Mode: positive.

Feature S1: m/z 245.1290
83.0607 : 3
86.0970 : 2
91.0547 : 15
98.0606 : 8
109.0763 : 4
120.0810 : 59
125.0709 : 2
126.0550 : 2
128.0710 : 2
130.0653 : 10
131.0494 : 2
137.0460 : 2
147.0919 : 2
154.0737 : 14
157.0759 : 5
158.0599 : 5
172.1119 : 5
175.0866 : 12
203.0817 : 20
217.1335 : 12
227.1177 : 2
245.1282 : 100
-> The ion is C14H17N2O2+. Class: Carboxylic acids and derivatives. Estimated probability 1.00. tR 2.5 min.
Assigned peaks: m/z 83.0607 C4H7N2+; m/z 91.0547 C7H7+; m/z 98.0606 C5H8NO+; m/z 109.0763 C6H9N2+; m/z 120.0810 C8H10N+; m/z 130.0653 C9H8N+; m/z 154.0737 C7H10N2O2+•; m/z 157.0759 C10H9N2+ loss of C4H8O2; m/z 158.0599 C10H8NO+ loss of C4H9NO; m/z 172.1119 C12H14N+ loss of C2H3NO2; m/z 175.0866 C10H11N2O+ loss of C4H6O; m/z 203.0817 C11H11N2O2+ loss of C3H6; m/z 217.1335 C13H17N2O+ loss of CO; m/z 245.1282 C14H17N2O2+ (precursor)

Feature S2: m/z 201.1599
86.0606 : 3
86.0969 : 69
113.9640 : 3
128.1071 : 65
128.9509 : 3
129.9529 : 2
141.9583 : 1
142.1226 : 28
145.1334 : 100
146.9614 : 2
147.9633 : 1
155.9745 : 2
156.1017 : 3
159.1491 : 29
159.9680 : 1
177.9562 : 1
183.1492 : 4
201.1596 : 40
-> [M+H]+ of C10H20N2O2; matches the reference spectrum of O=C(CC)NCCCCCNC(C)=O. Isomers are not excluded. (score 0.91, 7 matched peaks). tR 2.5 min.
Assigned peaks: m/z 86.0606 C4H8NO+; m/z 86.0969 C5H12N+; m/z 128.1071 C7H14NO+ loss of C3H7NO; m/z 142.1226 C8H16NO+ (*CCCCCNC(=O)CC); m/z 145.1334 C7H17N2O+ (*NCCCCCNC(C)=O); m/z 159.1491 C8H19N2O+ loss of C2H2O; m/z 183.1492 C10H19N2O+ loss of H2O; m/z 201.1596 C10H21N2O2+ (precursor)

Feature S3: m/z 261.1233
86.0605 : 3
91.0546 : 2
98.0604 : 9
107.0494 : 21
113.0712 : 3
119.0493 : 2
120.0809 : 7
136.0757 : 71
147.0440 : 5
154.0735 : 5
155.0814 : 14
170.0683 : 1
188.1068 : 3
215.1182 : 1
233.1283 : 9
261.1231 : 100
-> [M+H]+ of C14H16N2O3. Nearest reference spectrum cyclo(tyrosyl-prolyl), O=C1C(Cc2ccc(O)cc2)N=C(O)C2CCCN12; the fit is partial, so an isomer is as likely. Compound class: Organic acids and derivatives > Carboxylic acids and derivatives. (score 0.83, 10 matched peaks). tR 2.7 min.
Assigned peaks: m/z 98.0604 C5H8NO+; m/z 107.0494 C7H7O+; m/z 113.0712 C5H9N2O+; m/z 119.0493 C8H7O+; m/z 136.0757 C8H10NO+; m/z 147.0440 C9H7O2+; m/z 155.0814 C7H11N2O2+; m/z 188.1068 C12H14NO+ loss of C2H3NO2; m/z 233.1283 C13H17N2O2+ loss of CO; m/z 261.1231 C14H17N2O3+ (precursor)

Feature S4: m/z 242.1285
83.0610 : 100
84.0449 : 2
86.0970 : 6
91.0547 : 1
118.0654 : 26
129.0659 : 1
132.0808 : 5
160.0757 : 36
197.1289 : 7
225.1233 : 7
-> Best ion formula, uncertain: C14H16N3O+. This ion alone may not settle the call. Estimated probability 0.76. tR 2.4 min.
Assigned peaks: m/z 83.0610 C4H7N2+; m/z 118.0654 C8H8N+; m/z 132.0808 C9H10N+; m/z 160.0757 C10H10NO+ loss of C4H6N2

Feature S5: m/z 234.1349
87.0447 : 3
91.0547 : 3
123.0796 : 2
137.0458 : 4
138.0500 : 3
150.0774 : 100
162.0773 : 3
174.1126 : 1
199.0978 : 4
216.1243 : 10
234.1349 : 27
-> Likely formula C11H15N5O ([M+H]+, ion C11H16N5O+). Class: Imidazopyrimidines. Estimated probability 0.98. tR 2.5 min.
Chance of each structure for C11H15N5O [M+H]+: 2-methyl-4-[(9-methylpurin-6-yl)amino]but-2-en-1-ol, CC(=CCNc1ncnc2c1ncn2C)CO 0.30; 2-methyl-4-[(7-methylpurin-6-yl)amino]but-2-en-1-ol, CC(=CCNc1ncnc2ncn(C)c12)CO 0.04; CC(=CCNc1ncn(C)c2ncnc1-2)CO (in silico) 0.04; CC(=CCN(C)c1ncnc2nc[nH]c12)CO (in silico) 0.03; not listed 0.59
Assigned peaks: m/z 137.0458 C5H5N4O+ loss of C6H11N; m/z 150.0774 C6H8N5+ loss of C5H8O; m/z 199.0978 C11H11N4+ loss of H2O + NH3; m/z 216.1243 C11H14N5+ loss of H2O; m/z 234.1349 C11H16N5O+ (precursor)

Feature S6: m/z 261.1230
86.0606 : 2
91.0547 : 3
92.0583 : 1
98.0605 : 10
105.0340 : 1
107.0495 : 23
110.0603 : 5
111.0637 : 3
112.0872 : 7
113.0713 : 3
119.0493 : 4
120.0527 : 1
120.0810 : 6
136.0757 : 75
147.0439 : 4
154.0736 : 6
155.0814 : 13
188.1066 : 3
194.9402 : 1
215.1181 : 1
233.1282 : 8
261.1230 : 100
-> Tentative: cyclo(tyrosyl-prolyl) (C14H16N2O3, [M+H]+), O=C1C(Cc2ccc(O)cc2)N=C(O)C2CCCN12, or a close isomer. Compound class: Carboxylic acids and derivatives. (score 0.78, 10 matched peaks). tR 2.8 min.
Assigned peaks: m/z 98.0605 C5H8NO+; m/z 107.0495 C7H7O+; m/z 113.0713 C5H9N2O+; m/z 119.0493 C8H7O+; m/z 136.0757 C8H10NO+; m/z 147.0439 C9H7O2+; m/z 155.0814 C7H11N2O2+; m/z 188.1066 C12H14NO+ loss of C2H3NO2; m/z 233.1282 C13H17N2O2+ loss of CO; m/z 261.1230 C14H17N2O3+ (precursor)

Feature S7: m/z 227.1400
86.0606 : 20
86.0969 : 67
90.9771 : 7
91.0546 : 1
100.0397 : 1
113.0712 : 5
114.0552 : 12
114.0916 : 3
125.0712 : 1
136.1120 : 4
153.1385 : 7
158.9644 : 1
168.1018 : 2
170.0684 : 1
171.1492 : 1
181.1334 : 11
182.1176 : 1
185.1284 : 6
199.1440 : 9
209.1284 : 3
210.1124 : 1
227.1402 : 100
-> The ion is C11H19N2O3+. Class: Carboxylic acids and derivatives. Estimated probability 1.00. tR 2.8 min.
Assigned peaks: m/z 86.0606 C4H8NO+; m/z 86.0969 C5H12N+; m/z 113.0712 C5H9N2O+; m/z 114.0552 C5H8NO2+; m/z 114.0916 C6H12NO+; m/z 136.1120 C9H14N+ loss of C2H5NO3; m/z 153.1385 C9H17N2+ loss of C2H2O3; m/z 181.1334 C10H17N2O+ loss of CH2O2; m/z 185.1284 C9H17N2O2+ loss of C2H2O; m/z 199.1440 C10H19N2O2+ loss of CO; m/z 209.1284 C11H17N2O2+ loss of H2O; m/z 227.1402 C11H19N2O3+ (precursor)

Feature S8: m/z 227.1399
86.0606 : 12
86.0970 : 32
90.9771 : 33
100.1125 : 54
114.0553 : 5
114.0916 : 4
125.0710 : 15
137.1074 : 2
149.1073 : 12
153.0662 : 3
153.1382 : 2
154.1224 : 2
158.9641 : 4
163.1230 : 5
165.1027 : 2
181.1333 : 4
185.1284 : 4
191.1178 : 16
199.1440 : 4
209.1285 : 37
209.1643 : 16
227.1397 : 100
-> Likely formula C11H18N2O3 ([M+H]+, ion C11H19N2O3+). Class: Carboxylic acids and derivatives. Estimated probability 0.97. tR 2.6 min.
Assigned peaks: m/z 86.0606 C4H8NO+; m/z 86.0970 C5H12N+; m/z 100.1125 C6H14N+; m/z 114.0553 C5H8NO2+; m/z 114.0916 C6H12NO+; m/z 125.0710 C6H9N2O+; m/z 149.1073 C9H13N2+ loss of C2H6O3; m/z 153.0662 C7H9N2O2+ loss of C4H10O; m/z 154.1224 C9H16NO+ loss of C2H3NO2; m/z 163.1230 C10H15N2+ loss of CH2O2 + H2O; m/z 181.1333 C10H17N2O+ loss of CH2O2; m/z 185.1284 C9H17N2O2+ loss of C2H2O; m/z 191.1178 C11H15N2O+ loss of 2 H2O; m/z 199.1440 C10H19N2O2+ loss of CO; m/z 209.1285 C11H17N2O2+ loss of H2O; m/z 227.1397 C11H19N2O3+ (precursor)

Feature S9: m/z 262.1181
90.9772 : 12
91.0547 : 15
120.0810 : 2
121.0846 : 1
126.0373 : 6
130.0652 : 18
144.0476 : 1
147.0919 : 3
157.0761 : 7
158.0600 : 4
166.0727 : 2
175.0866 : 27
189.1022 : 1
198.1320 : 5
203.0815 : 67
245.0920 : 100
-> Likely formula C13H15N3O3 ([M+H]+, ion C13H16N3O3+). Estimated probability 0.83. tR 2.5 min.
Chance of each structure for C13H15N3O3 [M+H]+: 2-[(2S,5S)-5-benzyl-3,6-dioxopiperazin-2-yl]acetamide, NC(=O)CC1NC(=O)C(Cc2ccccc2)NC1=O (in silico) 0.21; not listed 0.79
Assigned peaks: m/z 91.0547 C7H7+; m/z 130.0652 C9H8N+; m/z 157.0761 C10H9N2+; m/z 175.0866 C10H11N2O+ loss of C3H5NO2; m/z 203.0815 C11H11N2O2+ loss of C2H5NO; m/z 245.0920 C13H13N2O3+ loss of NH3

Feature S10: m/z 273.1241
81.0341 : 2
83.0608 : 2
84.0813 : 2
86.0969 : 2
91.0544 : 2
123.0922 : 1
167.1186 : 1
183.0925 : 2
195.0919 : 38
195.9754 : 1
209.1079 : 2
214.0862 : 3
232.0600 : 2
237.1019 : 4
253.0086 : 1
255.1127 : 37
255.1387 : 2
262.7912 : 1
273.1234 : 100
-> Likely formula C15H16N2O3 ([M+H]+, ion C15H17N2O3+). Class: Harmala alkaloids. Estimated probability 0.92. tR 2.9 min.
Chance of each structure for C15H16N2O3 [M+H]+: 4-(9H-Pyrido[3,4-b]indol-1-yl)-1,2,4-butanetriol, OCC(O)CC(O)c1nccc2c1[nH]c1ccccc12 0.37; not listed 0.63
Assigned peaks: m/z 81.0341 C5H5O+; m/z 83.0608 C4H7N2+; m/z 84.0813 C5H10N+; m/z 86.0969 C5H12N+; m/z 91.0544 C7H7+; m/z 183.0925 C12H11N2+ loss of C3H6O3; m/z 195.0919 C13H11N2+ loss of C2H6O3; m/z 209.1079 C14H13N2+ loss of CH2O2 + H2O; m/z 214.0862 C13H12NO2+ loss of C2H5NO; m/z 237.1019 C15H13N2O+ loss of 2 H2O; m/z 255.1127 C15H15N2O2+ loss of H2O; m/z 273.1234 C15H17N2O3+ (precursor)

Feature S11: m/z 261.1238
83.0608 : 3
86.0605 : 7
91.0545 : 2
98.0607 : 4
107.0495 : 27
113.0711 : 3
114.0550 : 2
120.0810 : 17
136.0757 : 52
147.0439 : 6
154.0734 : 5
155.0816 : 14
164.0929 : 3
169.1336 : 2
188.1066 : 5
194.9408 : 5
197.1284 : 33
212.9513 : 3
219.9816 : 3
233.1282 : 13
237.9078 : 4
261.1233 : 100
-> The ion is C14H17N2O3+. Class: Carboxylic acids and derivatives. Estimated probability 1.00. tR 2.6 min.
Assigned peaks: m/z 83.0608 C4H7N2+; m/z 86.0605 C4H8NO+; m/z 91.0545 C7H7+; m/z 98.0607 C5H8NO+; m/z 107.0495 C7H7O+; m/z 113.0711 C5H9N2O+; m/z 114.0550 C5H8NO2+; m/z 120.0810 C8H10N+; m/z 136.0757 C8H10NO+; m/z 147.0439 C9H7O2+; m/z 155.0816 C7H11N2O2+; m/z 188.1066 C12H14NO+ loss of C2H3NO2; m/z 233.1282 C13H17N2O2+ loss of CO; m/z 261.1233 C14H17N2O3+ (precursor)

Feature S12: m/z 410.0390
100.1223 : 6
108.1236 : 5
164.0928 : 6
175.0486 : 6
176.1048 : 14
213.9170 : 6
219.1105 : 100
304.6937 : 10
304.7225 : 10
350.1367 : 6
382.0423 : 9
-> Not annotated. tR 2.7 min.

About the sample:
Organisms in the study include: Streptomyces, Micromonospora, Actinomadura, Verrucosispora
MS platform: Q Exactive
Medium: medium A1
Strain: PTE-031
Method: Q Exactive, C18, positive mode
Time: 7 days
Material: bacterial culture crude extract
Extract: ethyl acetate
Study: Bacterial extracts from Spur Estremadura
Tags: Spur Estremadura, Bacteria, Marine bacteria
